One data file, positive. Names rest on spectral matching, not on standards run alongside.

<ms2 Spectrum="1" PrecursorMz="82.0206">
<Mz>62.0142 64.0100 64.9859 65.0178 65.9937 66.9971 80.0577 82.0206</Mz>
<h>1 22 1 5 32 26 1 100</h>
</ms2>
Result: No annotation. Eluted at 13.8 min.

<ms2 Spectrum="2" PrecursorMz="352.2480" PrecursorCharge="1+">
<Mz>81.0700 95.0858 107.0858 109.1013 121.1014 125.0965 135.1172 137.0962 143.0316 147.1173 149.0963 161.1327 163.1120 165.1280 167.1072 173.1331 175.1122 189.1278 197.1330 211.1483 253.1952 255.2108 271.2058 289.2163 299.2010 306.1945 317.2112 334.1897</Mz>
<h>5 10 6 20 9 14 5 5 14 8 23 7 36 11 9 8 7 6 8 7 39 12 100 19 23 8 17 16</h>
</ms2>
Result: C20H34NO4+; most likely C20H30O4 as [M+NH4]+. No structure assigned. Eluted at 18.8 min.
Peaks:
- 317.2112 = C20H29O3+ (H2O + NH3 lost)
- 299.2010 = C20H27O2+ (2 H2O + NH3 lost)
- 289.2163 = C19H29O2+ (CH5NO2 lost)
- 271.2058 = C19H27O+ (CH7NO3 lost)
- 255.2108 = C19H27+ (CH7NO4 lost)
- 253.1952 = C19H25+ (CH9NO4 lost)
- 189.1278 = C13H17O+
- 175.1122 = C12H15O+
- 173.1331 = C13H17+
- 167.1072 = C10H15O2+
- 165.1280 = C11H17O+
- 163.1120 = C11H15O+
- 161.1327 = C12H17+
- 149.0963 = C10H13O+
- 147.1173 = C11H15+
- 137.0962 = C9H13O+
- 135.1172 = C10H15+
- 125.0965 = C8H13O+
- 121.1014 = C9H13+
- 109.1013 = C8H13+
- 107.0858 = C8H11+
- 95.0858 = C7H11+
- 81.0700 = C6H9+

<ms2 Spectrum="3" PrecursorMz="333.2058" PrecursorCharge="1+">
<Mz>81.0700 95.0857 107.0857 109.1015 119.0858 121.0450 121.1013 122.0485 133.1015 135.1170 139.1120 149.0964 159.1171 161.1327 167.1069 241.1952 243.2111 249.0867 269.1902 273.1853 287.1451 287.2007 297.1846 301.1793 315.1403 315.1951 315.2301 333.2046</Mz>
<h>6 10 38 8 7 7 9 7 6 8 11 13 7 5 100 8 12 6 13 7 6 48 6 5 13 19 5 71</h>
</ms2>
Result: Formula C20H28O4, ion [M+H]+. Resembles 9-hydroxy-7-(2-hydroxypropan-2-yl)-1,4a-dimethyl-2,3,4,9,10,10a-hexahydrophenanthrene-1-carboxylic acid (CC(C)(O)c1ccc2c(c1)C(O)CC1C(C)(C(=O)O)CCCC21C) but not peak for peak; possibly an isomer. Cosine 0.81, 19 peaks. Eluted at 18.1 min.
Peaks:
- 333.2046 = C20H29O4+ (precursor)
- 315.1951 = C20H27O3+ (H2O lost)
- 287.2007 = C19H27O2+ (CH2O2 lost)
- 269.1902 = C19H25O+ (CH2O2 + H2O lost)
- 243.2111 = C18H27+ (C2H2O4 lost)
- 241.1952 = C18H25+ (C2H4O4 lost)
- 167.1069 = C10H15O2+
- 159.1171 = C12H15+
- 149.0964 = C10H13O+
- 139.1120 = C9H15O+
- 135.1170 = C10H15+
- 133.1015 = C10H13+
- 121.1013 = C9H13+
- 109.1015 = C8H13+
- 107.0857 = C8H11+
- 95.0857 = C7H11+

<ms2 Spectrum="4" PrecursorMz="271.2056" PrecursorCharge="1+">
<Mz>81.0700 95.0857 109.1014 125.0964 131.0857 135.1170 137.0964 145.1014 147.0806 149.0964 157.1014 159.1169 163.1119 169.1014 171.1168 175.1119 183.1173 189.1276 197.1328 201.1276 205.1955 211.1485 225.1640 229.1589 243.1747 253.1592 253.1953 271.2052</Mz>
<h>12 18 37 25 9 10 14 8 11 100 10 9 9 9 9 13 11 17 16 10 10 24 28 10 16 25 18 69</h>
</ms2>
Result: The ion is C19H27O+. Eluted at 18.4 min.
Peaks:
- 271.2052 = C19H27O+ (precursor)
- 253.1953 = C19H25+ (H2O lost)
- 243.1747 = C17H23O+ (C2H4 lost)
- 229.1589 = C16H21O+ (C3H6 lost)
- 225.1640 = C17H21+ (C2H6O lost)
- 211.1485 = C16H19+ (C3H8O lost)
- 205.1955 = C15H25+ (C4H2O lost)
- 201.1276 = C14H17O+ (C5H10 lost)
- 197.1328 = C15H17+ (C4H10O lost)
- 189.1276 = C13H17O+ (C6H10 lost)
- 183.1173 = C14H15+ (C5H12O lost)
- 175.1119 = C12H15O+ (C7H12 lost)
- 171.1168 = C13H15+
- 169.1014 = C13H13+
- 163.1119 = C11H15O+
- 159.1169 = C12H15+
- 157.1014 = C12H13+
- 149.0964 = C10H13O+
- 147.0806 = C10H11O+
- 145.1014 = C11H13+
- 137.0964 = C9H13O+
- 135.1170 = C10H15+
- 131.0857 = C10H11+
- 125.0964 = C8H13O+
- 109.1014 = C8H13+
- 95.0857 = C7H11+
- 81.0700 = C6H9+

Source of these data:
Mass spectrometer: Q Exactive HF
This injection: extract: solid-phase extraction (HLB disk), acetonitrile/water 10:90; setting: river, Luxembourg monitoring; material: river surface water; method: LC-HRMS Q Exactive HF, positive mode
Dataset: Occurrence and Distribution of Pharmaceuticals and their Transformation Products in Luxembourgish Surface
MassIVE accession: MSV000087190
